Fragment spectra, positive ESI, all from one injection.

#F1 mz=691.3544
133.1017 5 C10H13+
140.0697 4
147.1184 4
149.1342 4
223.0153 5
224.7748 5
257.1933 9
274.2434 4
275.2005 66 C18H27O2+
276.2074 19 C18H28O2+•
293.2153 7
349.2376 100 C21H33O4+
350.2473 25 C21H34O4+•
352.0602 9
Result: Composition C33H55O15+; not identified further. Likely class: Fatty Acyls. Confidence 0.99. tR 3.8 min.

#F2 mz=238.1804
83.0859 6 C6H11+
85.0650 10 C5H9O+
105.0335 10 C7H5O+
108.0810 4 C7H10N+
109.1011 5 C8H13+
122.0601 16 C7H8NO+
136.0757 7 C8H10NO+
163.0754 8
169.1226 6 C10H17O2+ loss of C4H7N
178.1591 35 C12H20N+ loss of C2H4O2
179.1633 5
206.1540 15 C13H20NO+ loss of CH4O
210.1855 27 C13H24NO+ loss of CO
238.1803 100 C14H24NO2+ (precursor)
Result: Tentative composition C14H24NO2+. Confidence 0.90. tR 3.8 min.

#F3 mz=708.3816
81.0706 4 C6H9+
145.1032 5
147.0461 7
147.1184 4
257.1942 5
275.2003 65 C18H27O2+
276.2081 16 C18H28O2+•
293.2118 6 C18H29O3+
347.3945 4
349.2375 100 C21H33O4+
350.2396 30
367.2486 35 C21H35O5+
368.0268 16 C14H10NO11+
386.0356 7 C14H12NO12+
Result: C33H58NO15+; most likely C33H54O15 as [M+NH4]+. No structure assigned. Likely class: Fatty Acyls. Confidence 0.95. tR 3.9 min.
Ranked candidates for C33H54O15 [M+NH4]+: CCC=CCC1C(=O)C=CC1CCCCCCCC(=O)OC(CO)COC1OC(COC2OC(CO)C(O)C(O)C2O)C(O)C(O)C1O 11% | CCC=CCC1C(=O)C=CC1CCCCCCCC(=O)OCC(O)COC1OC(COC2OC(CO)C(O)C(O)C2O)C(O)C(O)C1O (in silico) 4% | not listed 85%

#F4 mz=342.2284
85.0649 6 C5H9O+
119.0494 5 C8H7O+
122.0601 17 C7H8NO+
137.0961 6 C9H13O+
140.0708 6 C7H10NO2+
147.0441 28 C9H7O2+
232.1695 6 C15H22NO+
260.1642 6 C16H22NO2+ loss of C2H10O3
264.1958 23 C16H26NO2+ loss of C2H6O3
265.1994 5
292.1904 11 C17H26NO3+ loss of CH6O2
296.2214 17 C17H30NO3+ loss of CH2O2
324.2167 100 C18H30NO4+ loss of H2O
325.2203 26
Result: Best formula C18H31NO5 as [M+H]+; not identified further. tR 4.0 min.

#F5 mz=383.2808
81.0701 52 C6H9+
83.0857 96 C6H11+
85.1014 39 C6H13+
93.0709 31 C7H9+
95.0856 43 C7H11+
105.0712 28
107.0867 27
109.1013 35 C8H13+
113.0962 33 C7H13O+
147.1169 47 C11H15+
165.1276 66 C11H17O+
277.2159 100 C18H29O2+
309.2422 39 C19H33O3+ loss of C3H6O2
383.2824 47 C22H39O5+ (precursor)
Result: Composition C22H39O5+; not identified further. Confidence 0.99. tR 4.6 min.

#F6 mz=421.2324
81.0704 2 C6H9+
83.0858 5 C6H11+
95.0866 3 C7H11+
141.0904 3 C8H13O2+
146.9819 39 C2H5NaO4P+
171.1037 3
203.0446 6 C6H13NaO4P+
221.0554 12 C6H15NaO5P+
321.1435 31 C12H27NaO6P+
321.2112 2
322.1525 5
362.2291 5
391.2168 4
421.2329 100 C18H39NaO7P+ (precursor)
Result: C18H39NaO7P+; most likely C18H39O7P as [M+Na]+. No structure assigned. Likely class: Organic phosphoric acids and derivatives. Confidence 0.94. tR 5.3 min.
Ranked candidates for C18H39O7P [M+Na]+: Tri(butoxyethyl)phosphate, CCCCOCCOP(=O)(OCCOCCCC)OCCOCCCC 16% | not listed 84%

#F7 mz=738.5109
81.0701 64 C6H9+
83.0857 25 C6H11+
93.0699 34 C7H9+
95.0856 64 C7H11+
109.1012 34 C8H13+
121.1027 28
184.0734 100 C5H15NO4P+
304.2627 61 C20H34NO+
306.2785 64 C20H36NO+
337.2731 28 C21H37O3+
549.4880 78 C35H65O4+
550.4910 33
597.4878 97 C39H65O4+
598.4926 49
Result: Composition C41H73NO8P+; not identified further. Likely class: Glycerophospholipids. Confidence 1.00. tR 5.4 min.

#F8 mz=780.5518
81.0701 8 C6H9+
86.0965 43 C5H12N+
95.0856 10 C7H11+
109.1012 5 C8H13+
146.9818 100 C2H5NaO4P+
184.0734 49
575.5036 10
576.5052 4
597.4854 41
598.4886 21
599.4934 3
721.4783 25 C39H71NaO8P+ loss of C3H9N
722.4813 13
780.5511 23 C42H80NNaO8P+ (precursor)
Result: C42H80NNaO8P+; most likely C42H80NO8P as [M+Na]+. No structure assigned. Likely class: Glycerophospholipids. Confidence 0.97. tR 5.5 min.

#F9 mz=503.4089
85.1014 2
117.0335 2
145.0285 21 C9H5O2+
146.0321 2
163.0394 2
177.0548 100 C10H9O3+
178.0582 11
195.0653 21 C10H11O4+
196.0688 3
447.3585 1
Result: Composition C32H55O4+; not identified further. Likely class: Cinnamic acids and derivatives. Confidence 0.96. tR 5.9 min.

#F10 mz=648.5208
81.0700 100 C6H9+
93.0699 54 C7H9+
95.0857 82 C7H11+
102.0675 57
105.0699 47 C8H9+
107.0856 41 C8H11+
109.1014 54 C8H13+
119.0857 48 C9H11+
121.1012 53 C9H13+
124.0813 46
133.1012 51 C10H13+
161.1329 43 C12H17+
259.2053 68 C18H27O+
337.2735 92 C21H37O3+
Result: Composition C39H70NO6+; not identified further. Likely class: Glycerolipids. Confidence 0.97. tR 6.2 min.

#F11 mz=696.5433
81.0701 5 C6H9+
93.0699 4 C7H9+
94.0651 5 C6H8N+
95.0855 5 C7H11+
119.0856 18 C9H11+
121.1013 5 C9H13+
245.2261 4
250.2528 6 C17H32N+
262.2527 100 C18H32N+
263.2563 23
280.2629 6 C18H34NO+
516.4774 13 C34H62NO2+
517.4800 6
518.4911 5 C34H64NO2+
Result: Composition C40H74NO8+; not identified further. Likely class: Sphingolipids. Confidence 1.00. tR 6.3 min.

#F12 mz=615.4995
81.0701 90 C6H9+
83.0857 30 C6H11+
93.0699 49 C7H9+
95.0856 100 C7H11+
107.0855 38 C8H11+
109.1013 50 C8H13+
119.0858 30 C9H11+
121.1012 52 C9H13+
123.1168 30 C9H15+
133.1012 42 C10H13+
135.1169 32 C10H15+
261.2212 32 C18H29O+
337.2737 40 C21H37O3+
597.4858 28
Result: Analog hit: DG 36:6 | [M+H]+ | delta +2.0157 | +H2. Likely C39H66O5, observed as [M+H]+. Most simply two more hydrogens (a reduced form), position undetermined. The formula is firmer than the structure. tR 6.4 min.

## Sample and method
Source: Zea mays with Bacillus subtilis
Mass spectrometer: Q-Exactive
Preparation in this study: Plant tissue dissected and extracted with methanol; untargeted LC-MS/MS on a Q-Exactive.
Extract: methanol
Treatment: Bacillus subtilis inoculation
Material: corn plant tissue
Data set: Corn-Bacillus Interaction V
